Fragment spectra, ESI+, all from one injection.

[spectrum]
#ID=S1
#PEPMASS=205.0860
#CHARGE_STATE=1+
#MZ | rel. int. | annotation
97.9882 | 7.4 | 
100.9296 | 6.8 | 
118.0775 | 10.1 | 
119.9141 | 7.6 | 
120.9984 | 6.6 | 
121.0293 | 22.4 | C7H5O2+ (loss of C5H8O)
122.0334 | 8.9 | 
130.9649 | 7.1 | 
135.9477 | 9.2 | 
149.0242 | 100.0 | C8H5O3+ (loss of C4H8)
149.0493 | 7.1 | 
159.0599 | 6.8 | 
164.9495 | 7.1 | 
165.1411 | 7.1 | 
165.9697 | 7.1 | 
165.9889 | 7.8 | 
185.0979 | 8.3 | 
190.1293 | 10.2 | 
Annotation: The ion is C12H13O3+. Eluted at 10.0 min.

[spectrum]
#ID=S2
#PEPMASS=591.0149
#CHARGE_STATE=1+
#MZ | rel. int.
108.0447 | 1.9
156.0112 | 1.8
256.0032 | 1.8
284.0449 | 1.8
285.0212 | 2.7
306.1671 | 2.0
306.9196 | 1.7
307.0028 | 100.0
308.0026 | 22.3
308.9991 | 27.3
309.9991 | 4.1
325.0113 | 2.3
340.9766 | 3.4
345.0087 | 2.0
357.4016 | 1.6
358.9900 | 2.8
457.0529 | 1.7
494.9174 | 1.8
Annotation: The ion is C20H18Cl2N8NaO4S2+. Likely class: Benzene and substituted derivatives. Eluted at 3.6 min.

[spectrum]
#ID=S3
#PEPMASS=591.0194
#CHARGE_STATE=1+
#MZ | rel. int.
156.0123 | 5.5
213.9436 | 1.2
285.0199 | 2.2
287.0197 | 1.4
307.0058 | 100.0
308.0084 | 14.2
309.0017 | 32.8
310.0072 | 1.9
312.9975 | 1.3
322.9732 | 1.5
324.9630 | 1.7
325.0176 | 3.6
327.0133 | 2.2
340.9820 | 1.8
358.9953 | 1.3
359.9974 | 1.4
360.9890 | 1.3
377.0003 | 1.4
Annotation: The ion is C20H18Cl2N8NaO4S2+. Likely class: Benzene and substituted derivatives. Eluted at 3.7 min.

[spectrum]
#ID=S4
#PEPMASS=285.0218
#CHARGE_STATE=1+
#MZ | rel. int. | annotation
92.0490 | 17.4 | C6H6N+ (*c1ccc(N)cc1)
94.0411 | 1.0 | 
108.0446 | 88.7 | C6H6NO+
109.0480 | 6.3 | 
130.0166 | 16.1 | C4H5ClN3+ (*Nc1ccc(Cl)nn1)
132.0117 | 3.3 | 
156.0118 | 100.0 | C6H6NO2S+ (*S(=O)(=O)c1ccc(N)cc1)
157.0136 | 4.9 | 
158.0052 | 3.8 | 
184.0749 | 2.6 | 
219.0406 | 1.3 | 
285.0243 | 1.8 | 
Annotation: C10H9ClN4O2S, seen as [M+H]+; assigned to Sulfachloropyridazine, Nc1ccc(S(=O)(=O)Nc2ccc(Cl)nn2)cc1. Likely class: Benzene and substituted derivatives. Eluted at 3.6 min.
Structure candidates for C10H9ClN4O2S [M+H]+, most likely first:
- 0.91 Sulfachloropyridazine, Nc1ccc(S(=O)(=O)Nc2ccc(Cl)nn2)cc1
- 0.04 Sulfaclozine, Nc1ccc(S(=O)(=O)Nc2cncc(Cl)n2)cc1
- 0.05 other

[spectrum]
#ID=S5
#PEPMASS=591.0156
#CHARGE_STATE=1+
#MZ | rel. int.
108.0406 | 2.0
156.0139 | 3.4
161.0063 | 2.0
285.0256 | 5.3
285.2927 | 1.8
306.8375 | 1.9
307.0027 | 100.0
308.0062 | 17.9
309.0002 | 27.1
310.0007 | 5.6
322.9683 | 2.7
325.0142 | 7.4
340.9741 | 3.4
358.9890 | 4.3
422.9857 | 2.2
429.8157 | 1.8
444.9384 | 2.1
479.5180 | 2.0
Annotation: The ion is C20H18Cl2N8NaO4S2+. Likely class: Benzene and substituted derivatives. Eluted at 3.6 min.

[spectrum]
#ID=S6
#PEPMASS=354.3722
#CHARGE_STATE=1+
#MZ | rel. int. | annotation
102.0906 | 2.8 | C5H12NO+
116.1044 | 3.8 | 
116.9742 | 1.7 | 
144.1370 | 2.5 | C8H18NO+
158.1540 | 1.9 | C9H20NO+
159.1150 | 1.7 | 
172.1661 | 3.6 | 
178.1600 | 1.8 | 
186.1816 | 2.1 | 
228.2347 | 2.7 | 
256.2861 | 2.1 | 
283.9878 | 1.7 | 
284.2947 | 46.6 | C18H38NO+ (loss of C5H10)
285.2991 | 9.2 | 
286.3013 | 2.2 | 
312.3254 | 2.0 | C20H42NO+ (loss of C3H6)
352.3576 | 6.5 | 
354.3731 | 100.0 | precursor
Annotation: C23H48NO+; most likely C23H47NO as [M+H]+. No structure assigned. Likely class: Fatty Acyls. Eluted at 13.9 min.
Structure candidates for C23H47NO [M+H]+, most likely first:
- 0.19 amylamine-C18:0, CCCCCCCCCCCCCCCCCC(=O)NCCCCC
- 0.13 N-(3-methylbutyl)octadecanamide, CCCCCCCCCCCCCCCCCC(=O)NCCC(C)C
- 0.68 other

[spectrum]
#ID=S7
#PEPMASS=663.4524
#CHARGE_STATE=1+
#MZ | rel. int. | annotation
327.0784 | 12.6 | 
383.1396 | 15.5 | C22H24O4P+
439.2030 | 62.9 | C26H32O4P+
439.2540 | 10.3 | 
440.2007 | 19.7 | 
495.2625 | 100.0 | C30H40O4P+
495.3309 | 10.6 | 
496.2685 | 44.4 | 
497.2907 | 14.9 | 
551.3259 | 78.0 | C34H48O4P+
552.3315 | 38.1 | 
553.3102 | 10.7 | 
553.3378 | 13.2 | 
607.3875 | 19.9 | C38H56O4P+ (loss of C4H8)
608.3932 | 28.0 | 
609.4144 | 9.9 | 
661.4948 | 17.0 | 
663.4471 | 28.5 | precursor
Annotation: Level 3: C42H63O4P | [M+H]+ | Tris(2,4-di-tert-butylphenyl)phosphate or isomer | CC(C)(C)c1ccc(OP(=O)(Oc2ccc(C(C)(C)C)cc2C(C)(C)C)Oc2ccc(C(C)(C)C)cc2C(C)(C)C)c(C(C)(C)C)c1. Belongs to Organic acids and derivatives / Organic phosphoric acids and derivatives. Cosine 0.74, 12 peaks. Eluted at 14.1 min.

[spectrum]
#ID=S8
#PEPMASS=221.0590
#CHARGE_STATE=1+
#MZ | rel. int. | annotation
61.0539 | 2.8 | 
107.0597 | 43.7 | C6H7N2+
108.0677 | 71.6 | 
109.0721 | 7.2 | 
110.0705 | 4.1 | 
134.9530 | 4.2 | 
158.0766 | 2.8 | 
159.9863 | 3.0 | 
169.0640 | 6.3 | 
170.0670 | 5.7 | 
171.0720 | 4.4 | 
176.9232 | 2.8 | 
185.0815 | 100.0 | C10H9N4+ (loss of HCl)
186.0901 | 84.5 | 
187.0922 | 23.7 | 
188.0944 | 3.9 | 
188.9198 | 2.8 | 
221.0578 | 13.2 | precursor
Annotation: C10H10ClN4+; most likely C10H9ClN4 as [M+H]+. No structure assigned. Eluted at 1.1 min.
Structure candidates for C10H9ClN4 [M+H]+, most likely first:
- 0.28 4-N-(6-chloropyridazin-3-yl)benzene-1,4-diamine, Nc1ccc(Nc2ccc(Cl)nn2)cc1
- 0.04 4-N-(5-chloropyrimidin-2-yl)benzene-1,4-diamine, Nc1ccc(Nc2ncc(Cl)cn2)cc1
- 0.03 Nc1ccc(Nc2nccc(Cl)n2)cc1 (in silico)
- 0.65 other

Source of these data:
Mass spectrometer: maXis
Run details: blank injection
Method: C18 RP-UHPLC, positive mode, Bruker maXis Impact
Material: stool
Study: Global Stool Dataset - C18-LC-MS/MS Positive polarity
